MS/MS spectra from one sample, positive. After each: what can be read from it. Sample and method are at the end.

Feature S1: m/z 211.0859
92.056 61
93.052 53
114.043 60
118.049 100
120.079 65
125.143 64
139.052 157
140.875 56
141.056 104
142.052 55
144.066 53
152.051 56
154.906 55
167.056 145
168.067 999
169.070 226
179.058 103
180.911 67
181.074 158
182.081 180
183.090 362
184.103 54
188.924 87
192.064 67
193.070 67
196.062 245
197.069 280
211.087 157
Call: Ion C13H11N2O+, likely [M+H]+ of C13H10N2O; structure open. (p = 0.97). Eluted at 1.0 min.
Candidates, with the chance of each: Pyocyanin, C[n+]1c2ccccc2nc2c([O-])cccc21 as [M+H]+ 0.32; C[n+]1c2ccccc2nc2cc(O)ccc21 as [M]+ 0.11; 1-Methoxyphenazine, COc1cccc2nc3ccccc3nc12 as [M+H]+ 0.11; something else 0.46
Peak assignments: 168.067: C11H8N2+•; 196.062: C12H8N2O+•; 197.069: C12H9N2O+; 211.087: C13H11N2O+ (precursor)

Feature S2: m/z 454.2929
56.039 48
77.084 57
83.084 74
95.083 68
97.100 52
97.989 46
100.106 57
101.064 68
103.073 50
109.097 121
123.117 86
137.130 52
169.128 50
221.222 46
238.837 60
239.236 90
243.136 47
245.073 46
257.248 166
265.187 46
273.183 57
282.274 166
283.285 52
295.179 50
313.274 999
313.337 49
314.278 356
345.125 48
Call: lysophosphatidylethanolamine; LPE 16:0; C21H44NO7P; [M+H]+. The spectrum gives chain length, not branching or attachment site. Eluted at 6.7 min.
Peak assignments: 123.117: C9H15+; 239.236: C16H31O+; 243.136: C9H24O5P+; 257.248: C16H33O2+; 273.183: C18H25O2+; 313.274: C19H37O3+

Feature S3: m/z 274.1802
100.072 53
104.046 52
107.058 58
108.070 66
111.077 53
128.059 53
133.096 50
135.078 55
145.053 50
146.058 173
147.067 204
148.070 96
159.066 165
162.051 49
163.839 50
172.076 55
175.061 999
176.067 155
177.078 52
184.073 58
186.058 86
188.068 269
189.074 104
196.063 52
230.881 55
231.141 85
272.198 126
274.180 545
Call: Ion C17H24NO2+, likely [M+H]+ of C17H23NO2; structure open. (p = 0.94). Eluted at 7.3 min.
Candidates for C17H23NO2 [M+H]+, with the chance of each: 1-hydroxy-2-octylquinolin-4-one, CCCCCCCCc1cc(=O)c2ccccc2n1O 0.09; 3-hydroxy-2-octyl-1H-quinolin-4-one, CCCCCCCCc1nc2ccccc2c(O)c1O (in silico) 0.08; something else 0.83
Peak assignments: 147.067: C9H9NO+•; 159.066: C10H9NO+•; 172.076: C11H10NO+; 175.061: C10H9NO2+•; 274.180: C17H24NO2+ (precursor)

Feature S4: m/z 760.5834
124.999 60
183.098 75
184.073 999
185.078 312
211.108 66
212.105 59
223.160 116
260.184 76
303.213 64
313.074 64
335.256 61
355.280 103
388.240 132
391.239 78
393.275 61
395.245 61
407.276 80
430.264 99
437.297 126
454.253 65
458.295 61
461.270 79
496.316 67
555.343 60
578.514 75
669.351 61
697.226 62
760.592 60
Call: phosphatidylcholine; PC 34:1; C42H82NO8P; [M+H]+. Eluted at 8.2 min.
Peak assignments: 124.999: C2H6O4P+; 184.073: C5H15NO4P+; 211.108: C8H20O4P+; 260.184: C13H26NO4+; 335.256: C21H35O3+; 454.253: C20H41NO8P+; 578.514: C36H68NO4+; 760.592: C42H83NO8P+ (precursor)

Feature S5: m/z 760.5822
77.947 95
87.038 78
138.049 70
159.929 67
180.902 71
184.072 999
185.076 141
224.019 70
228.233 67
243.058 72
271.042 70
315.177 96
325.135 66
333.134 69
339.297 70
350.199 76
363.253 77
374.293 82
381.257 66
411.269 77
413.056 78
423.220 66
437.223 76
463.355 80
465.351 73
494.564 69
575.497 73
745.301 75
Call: Fragments are those of a phosphatidylcholine. Mass fits PC 34:1, C42H82NO8P, as [M+H]+. Sum composition; the individual chains are not resolved. Eluted at 8.3 min.
Peak assignments: 184.072: C5H15NO4P+; 228.233: C14H30NO+; 363.253: C22H35O4+; 463.355: C25H52O5P+; 494.564: C34H72N+

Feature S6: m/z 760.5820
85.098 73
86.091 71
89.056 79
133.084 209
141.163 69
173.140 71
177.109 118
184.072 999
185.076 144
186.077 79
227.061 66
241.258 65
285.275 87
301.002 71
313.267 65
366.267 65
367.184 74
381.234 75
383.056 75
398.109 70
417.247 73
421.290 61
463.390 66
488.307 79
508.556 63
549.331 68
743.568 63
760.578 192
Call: PC 34:1, C42H82NO8P, [M+H]+; phosphatidylcholine by its class-specific fragments. Eluted at 8.4 min.
Peak assignments: 141.163: C10H21+; 184.072: C5H15NO4P+; 463.390: C26H56O4P+; 760.578: C42H83NO8P+ (precursor)

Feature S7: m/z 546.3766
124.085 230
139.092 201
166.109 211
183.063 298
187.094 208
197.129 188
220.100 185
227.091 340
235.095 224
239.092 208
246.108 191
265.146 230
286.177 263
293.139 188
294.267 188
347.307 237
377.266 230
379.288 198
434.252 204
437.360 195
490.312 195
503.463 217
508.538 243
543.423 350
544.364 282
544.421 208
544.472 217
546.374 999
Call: No annotation. Eluted at 9.7 min.

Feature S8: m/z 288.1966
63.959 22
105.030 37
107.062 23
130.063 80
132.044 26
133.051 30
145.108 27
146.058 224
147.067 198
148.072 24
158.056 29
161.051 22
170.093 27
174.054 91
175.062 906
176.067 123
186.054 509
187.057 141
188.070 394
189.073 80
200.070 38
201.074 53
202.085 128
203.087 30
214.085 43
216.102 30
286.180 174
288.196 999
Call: The ion is C18H26NO2+. Class: Quinolines and derivatives. (p = 1.00). Eluted at 10.6 min.
Peak assignments: 147.067: C9H9NO+•; 174.054: C10H8NO2+; 175.062: C10H9NO2+•; 188.070: C11H10NO2+; 202.085: C12H12NO2+; 288.196: C18H26NO2+ (precursor)

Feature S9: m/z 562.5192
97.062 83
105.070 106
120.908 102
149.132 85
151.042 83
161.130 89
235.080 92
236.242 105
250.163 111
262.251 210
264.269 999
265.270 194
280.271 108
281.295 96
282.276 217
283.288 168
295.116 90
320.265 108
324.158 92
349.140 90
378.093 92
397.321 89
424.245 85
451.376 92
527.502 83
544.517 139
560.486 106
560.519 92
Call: Lipid: Cer 18:1;O2/18:2 (C36H67NO3, [M+H]+). Eluted at 12.1 min.
Peak assignments: 105.070: C8H9+; 149.132: C11H17+; 262.251: C18H32N+; 264.269: C18H34N+

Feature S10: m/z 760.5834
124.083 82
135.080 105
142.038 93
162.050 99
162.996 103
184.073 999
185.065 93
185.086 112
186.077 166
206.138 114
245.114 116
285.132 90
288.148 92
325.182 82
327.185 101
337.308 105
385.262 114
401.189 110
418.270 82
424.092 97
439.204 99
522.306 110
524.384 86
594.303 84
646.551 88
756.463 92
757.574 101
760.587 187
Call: PC 34:1, C42H82NO8P, [M+H]+; phosphatidylcholine by its class-specific fragments. Only the total of carbons and double bonds is known. Eluted at 12.6 min.
Peak assignments: 135.080: C9H11O+; 184.073: C5H15NO4P+; 206.138: C9H20NO4+; 245.114: C8H22O6P+; 337.308: C22H41O2+; 385.262: C24H35NO3+•; 646.551: C37H77NO5P+; 760.587: C42H83NO8P+ (precursor)

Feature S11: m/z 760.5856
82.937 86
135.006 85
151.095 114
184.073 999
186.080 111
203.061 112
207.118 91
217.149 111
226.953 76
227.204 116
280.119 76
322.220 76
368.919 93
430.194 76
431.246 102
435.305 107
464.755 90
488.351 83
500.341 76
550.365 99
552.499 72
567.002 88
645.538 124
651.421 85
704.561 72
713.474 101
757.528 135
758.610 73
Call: phosphatidylcholine; PC 34:1; C42H82NO8P; [M+H]+. Eluted at 12.7 min.
Peak assignments: 151.095: C6H15O4+; 184.073: C5H15NO4P+; 207.118: C16H15+; 280.119: C14H18NO5+; 488.351: C26H51NO5P+; 552.499: C34H66NO4+; 645.538: C41H74O3P+; 704.561: C39H79NO7P+

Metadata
Source: Pseudomonas aeruginosa
Acquired on: maXis
Sample: treatment: bicarbonate; strain: PAO1
Dataset: Bicarbonate and Pseudomonas 3D
